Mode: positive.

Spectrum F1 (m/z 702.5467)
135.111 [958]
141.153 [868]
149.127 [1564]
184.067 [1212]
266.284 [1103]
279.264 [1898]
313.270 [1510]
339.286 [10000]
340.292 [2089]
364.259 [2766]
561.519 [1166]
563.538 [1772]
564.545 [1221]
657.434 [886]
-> Ion formula C39H77NO7P+; adduct and structure open. Likely class: Glycerophospholipids. (p = 0.93). Eluted at 788 s.

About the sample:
Organism: Homo sapiens
Acquired on: maXis
Study design: Longitudinal sputum samples from cystic fibrosis patients were analysed by LC-MS/MS to see how pulmonary exacerbations change the sputum metabolome. Samples come from several patients across clinical states (exacerbation, treatment, post-treatment, stable).
This injection: material: sputum; clinical group: cystic fibrosis; extract: ethyl acetate then methanol
Data set: Old Sputum Longitudinal
Repository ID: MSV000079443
